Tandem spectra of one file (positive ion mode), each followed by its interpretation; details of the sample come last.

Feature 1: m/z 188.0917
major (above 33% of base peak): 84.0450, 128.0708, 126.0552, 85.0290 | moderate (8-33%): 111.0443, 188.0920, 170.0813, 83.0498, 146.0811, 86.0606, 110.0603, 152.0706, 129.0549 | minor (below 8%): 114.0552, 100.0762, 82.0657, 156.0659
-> The ion is C8H14NO4+. Class: Organooxygen compounds. Confidence 1.00. Elutes at 1.0 min.

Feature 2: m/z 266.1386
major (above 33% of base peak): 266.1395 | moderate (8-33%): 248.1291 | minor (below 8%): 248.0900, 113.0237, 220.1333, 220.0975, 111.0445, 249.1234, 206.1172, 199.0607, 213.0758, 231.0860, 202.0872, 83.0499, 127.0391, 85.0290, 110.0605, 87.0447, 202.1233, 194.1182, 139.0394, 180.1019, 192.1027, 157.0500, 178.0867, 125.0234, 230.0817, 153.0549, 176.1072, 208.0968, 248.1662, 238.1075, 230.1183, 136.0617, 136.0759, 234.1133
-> The ion is C14H20NO4+. Confidence 1.00. Elutes at 1.0 min.

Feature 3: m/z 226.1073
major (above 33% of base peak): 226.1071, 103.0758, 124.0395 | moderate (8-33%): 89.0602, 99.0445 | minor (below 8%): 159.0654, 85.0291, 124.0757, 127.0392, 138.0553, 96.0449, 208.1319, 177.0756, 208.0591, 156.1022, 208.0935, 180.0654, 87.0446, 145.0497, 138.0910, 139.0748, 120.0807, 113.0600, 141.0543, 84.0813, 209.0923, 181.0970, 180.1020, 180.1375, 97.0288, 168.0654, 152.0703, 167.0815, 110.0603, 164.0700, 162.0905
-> The ion is C11H16NO4+. Confidence 0.99. Elutes at 1.0 min.

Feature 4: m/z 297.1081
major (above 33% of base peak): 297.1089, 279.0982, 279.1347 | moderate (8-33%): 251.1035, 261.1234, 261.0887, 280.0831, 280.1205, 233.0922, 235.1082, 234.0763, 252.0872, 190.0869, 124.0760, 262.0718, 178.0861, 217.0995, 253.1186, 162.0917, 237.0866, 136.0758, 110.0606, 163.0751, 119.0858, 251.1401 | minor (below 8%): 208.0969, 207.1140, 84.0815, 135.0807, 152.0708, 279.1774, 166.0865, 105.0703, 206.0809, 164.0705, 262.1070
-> The ion is C13H17N2O6+. Confidence 1.00. Elutes at 1.0 min.

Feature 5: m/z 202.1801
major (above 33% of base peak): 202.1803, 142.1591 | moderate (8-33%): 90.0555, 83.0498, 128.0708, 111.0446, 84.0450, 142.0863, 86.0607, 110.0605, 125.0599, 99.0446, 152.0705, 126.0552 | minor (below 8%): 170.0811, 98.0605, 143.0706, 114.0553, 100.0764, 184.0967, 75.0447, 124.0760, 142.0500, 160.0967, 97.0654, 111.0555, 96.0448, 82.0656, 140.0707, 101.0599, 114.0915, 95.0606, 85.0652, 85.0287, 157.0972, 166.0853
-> Ion C11H24NO2+, likely [M+H]+ of C11H23NO2; structure open. Class: Carboxylic acids and derivatives. Confidence 0.99. Elutes at 1.1 min.
Candidates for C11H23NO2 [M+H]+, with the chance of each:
- CCCCCC(CC)NC(C)C(=O)O: 0.16
- something else: 0.84

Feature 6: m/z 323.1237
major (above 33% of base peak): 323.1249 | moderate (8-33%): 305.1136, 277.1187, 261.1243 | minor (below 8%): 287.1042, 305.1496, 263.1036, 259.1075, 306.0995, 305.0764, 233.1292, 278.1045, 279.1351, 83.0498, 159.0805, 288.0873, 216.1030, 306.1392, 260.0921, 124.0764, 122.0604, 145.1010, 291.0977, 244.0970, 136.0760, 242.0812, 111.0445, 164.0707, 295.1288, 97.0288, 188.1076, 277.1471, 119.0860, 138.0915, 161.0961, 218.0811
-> The ion is C15H19N2O6+. Confidence 0.99. Elutes at 1.1 min.

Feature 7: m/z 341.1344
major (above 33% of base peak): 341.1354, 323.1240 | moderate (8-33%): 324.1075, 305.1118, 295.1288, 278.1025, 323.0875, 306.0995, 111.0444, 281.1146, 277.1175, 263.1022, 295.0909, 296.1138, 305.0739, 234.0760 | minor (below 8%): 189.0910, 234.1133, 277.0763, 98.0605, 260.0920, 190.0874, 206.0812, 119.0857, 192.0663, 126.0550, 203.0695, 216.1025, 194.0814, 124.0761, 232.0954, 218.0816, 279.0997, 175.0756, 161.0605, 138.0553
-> The ion is C15H21N2O7+. Confidence 0.99. Elutes at 1.1 min.

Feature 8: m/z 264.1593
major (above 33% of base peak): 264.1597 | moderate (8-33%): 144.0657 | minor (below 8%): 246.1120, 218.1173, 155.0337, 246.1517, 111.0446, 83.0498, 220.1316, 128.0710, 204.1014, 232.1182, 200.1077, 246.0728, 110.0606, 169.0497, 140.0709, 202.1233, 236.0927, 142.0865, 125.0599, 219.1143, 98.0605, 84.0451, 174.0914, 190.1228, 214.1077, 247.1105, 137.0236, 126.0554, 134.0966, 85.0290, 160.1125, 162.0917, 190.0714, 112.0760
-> The ion is C15H22NO3+. Confidence 0.91. Elutes at 1.2 min.

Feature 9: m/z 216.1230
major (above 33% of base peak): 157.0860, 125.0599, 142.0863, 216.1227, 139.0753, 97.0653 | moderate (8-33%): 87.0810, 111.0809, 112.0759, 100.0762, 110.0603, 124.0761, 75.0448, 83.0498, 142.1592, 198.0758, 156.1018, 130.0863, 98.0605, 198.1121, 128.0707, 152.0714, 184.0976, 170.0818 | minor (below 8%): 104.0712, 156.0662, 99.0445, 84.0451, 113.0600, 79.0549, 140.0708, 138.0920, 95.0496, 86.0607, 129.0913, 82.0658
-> Ion C10H18NO4+, likely [M+H]+ of C10H17NO4; structure open. Confidence 0.88. Elutes at 1.2 min.

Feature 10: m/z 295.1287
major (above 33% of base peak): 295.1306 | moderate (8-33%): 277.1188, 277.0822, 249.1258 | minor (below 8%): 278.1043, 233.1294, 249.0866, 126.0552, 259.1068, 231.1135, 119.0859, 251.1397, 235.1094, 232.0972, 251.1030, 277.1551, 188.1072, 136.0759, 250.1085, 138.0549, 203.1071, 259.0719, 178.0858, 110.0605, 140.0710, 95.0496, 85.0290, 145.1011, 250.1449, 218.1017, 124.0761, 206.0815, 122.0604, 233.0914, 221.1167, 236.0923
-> The ion is C14H19N2O5+. Confidence 1.00. Elutes at 1.2 min.

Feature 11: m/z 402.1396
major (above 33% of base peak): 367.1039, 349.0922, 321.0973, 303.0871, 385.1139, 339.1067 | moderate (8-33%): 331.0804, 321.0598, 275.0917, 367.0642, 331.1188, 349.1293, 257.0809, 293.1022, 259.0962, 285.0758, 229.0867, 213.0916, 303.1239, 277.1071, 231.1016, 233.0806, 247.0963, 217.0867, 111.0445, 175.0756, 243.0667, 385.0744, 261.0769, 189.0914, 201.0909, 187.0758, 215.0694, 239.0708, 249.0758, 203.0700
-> Ion C17H24NO10+, likely [M+NH4]+ of C17H20O10; structure open. Confidence 0.97. Elutes at 1.2 min.

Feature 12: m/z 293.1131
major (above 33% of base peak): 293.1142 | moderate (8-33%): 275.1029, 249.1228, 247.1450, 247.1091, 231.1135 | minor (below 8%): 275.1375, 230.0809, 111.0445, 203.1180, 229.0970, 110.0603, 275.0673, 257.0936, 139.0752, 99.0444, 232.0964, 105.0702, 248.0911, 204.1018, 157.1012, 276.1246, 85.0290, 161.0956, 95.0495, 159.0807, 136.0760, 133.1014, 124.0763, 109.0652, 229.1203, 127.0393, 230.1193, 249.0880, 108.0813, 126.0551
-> The ion is C14H17N2O5+. Confidence 0.99. Elutes at 1.2 min.

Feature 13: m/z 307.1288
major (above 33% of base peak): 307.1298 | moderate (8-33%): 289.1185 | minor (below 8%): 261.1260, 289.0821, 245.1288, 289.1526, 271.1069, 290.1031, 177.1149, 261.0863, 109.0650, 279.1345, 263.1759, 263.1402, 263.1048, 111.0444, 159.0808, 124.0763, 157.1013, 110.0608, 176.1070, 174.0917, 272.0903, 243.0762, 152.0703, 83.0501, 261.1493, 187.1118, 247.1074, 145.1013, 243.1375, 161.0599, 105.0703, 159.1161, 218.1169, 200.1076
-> The ion is C15H19N2O5+. Confidence 1.00. Elutes at 1.3 min.

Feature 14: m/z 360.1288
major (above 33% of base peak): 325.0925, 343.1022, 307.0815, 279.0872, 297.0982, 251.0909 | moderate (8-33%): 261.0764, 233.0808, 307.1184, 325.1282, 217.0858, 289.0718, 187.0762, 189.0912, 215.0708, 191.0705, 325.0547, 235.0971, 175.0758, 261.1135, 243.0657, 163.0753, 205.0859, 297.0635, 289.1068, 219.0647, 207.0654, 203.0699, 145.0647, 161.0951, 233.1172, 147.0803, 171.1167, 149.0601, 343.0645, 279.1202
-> Ion C15H22NO9+, likely [M+NH4]+ of C15H18O9; structure open. Confidence 0.95. Elutes at 1.4 min.

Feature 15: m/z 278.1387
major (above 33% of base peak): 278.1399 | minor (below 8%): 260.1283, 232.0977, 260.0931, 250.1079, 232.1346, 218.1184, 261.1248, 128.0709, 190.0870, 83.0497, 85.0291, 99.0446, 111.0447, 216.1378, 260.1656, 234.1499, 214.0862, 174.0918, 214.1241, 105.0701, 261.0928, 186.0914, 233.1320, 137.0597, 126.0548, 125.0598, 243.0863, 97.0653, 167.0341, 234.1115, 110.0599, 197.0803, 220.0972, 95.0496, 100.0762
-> The ion is C15H20NO4+. Confidence 0.99. Elutes at 1.4 min.

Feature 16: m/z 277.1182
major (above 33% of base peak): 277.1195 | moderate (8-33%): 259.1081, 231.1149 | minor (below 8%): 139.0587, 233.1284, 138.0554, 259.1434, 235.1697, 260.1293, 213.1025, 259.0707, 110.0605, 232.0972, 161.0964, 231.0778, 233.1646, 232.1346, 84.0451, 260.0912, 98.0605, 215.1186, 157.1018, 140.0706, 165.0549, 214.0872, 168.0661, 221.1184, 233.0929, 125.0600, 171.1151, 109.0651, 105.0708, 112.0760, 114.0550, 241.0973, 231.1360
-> The ion is C14H17N2O4+. Confidence 0.93. Elutes at 1.4 min.

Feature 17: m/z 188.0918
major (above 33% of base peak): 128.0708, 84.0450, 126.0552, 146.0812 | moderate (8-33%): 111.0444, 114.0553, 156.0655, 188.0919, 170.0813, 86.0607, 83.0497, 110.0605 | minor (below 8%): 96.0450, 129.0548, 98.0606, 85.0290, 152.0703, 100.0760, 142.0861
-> The ion is C8H14NO4+. Class: Organooxygen compounds. Confidence 1.00. Elutes at 1.5 min.

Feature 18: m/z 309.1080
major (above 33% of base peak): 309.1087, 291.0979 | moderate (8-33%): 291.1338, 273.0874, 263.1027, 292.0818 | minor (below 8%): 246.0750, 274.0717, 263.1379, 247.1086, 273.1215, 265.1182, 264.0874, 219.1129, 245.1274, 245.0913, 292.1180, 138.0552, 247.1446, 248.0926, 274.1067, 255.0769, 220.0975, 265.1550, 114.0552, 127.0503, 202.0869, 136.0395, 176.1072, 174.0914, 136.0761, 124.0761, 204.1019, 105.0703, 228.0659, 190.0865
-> The ion is C14H17N2O6+. Confidence 1.00. Elutes at 1.5 min.

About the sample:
Source given for the study: environmental samples
MS platform: Q Exactive
Preparation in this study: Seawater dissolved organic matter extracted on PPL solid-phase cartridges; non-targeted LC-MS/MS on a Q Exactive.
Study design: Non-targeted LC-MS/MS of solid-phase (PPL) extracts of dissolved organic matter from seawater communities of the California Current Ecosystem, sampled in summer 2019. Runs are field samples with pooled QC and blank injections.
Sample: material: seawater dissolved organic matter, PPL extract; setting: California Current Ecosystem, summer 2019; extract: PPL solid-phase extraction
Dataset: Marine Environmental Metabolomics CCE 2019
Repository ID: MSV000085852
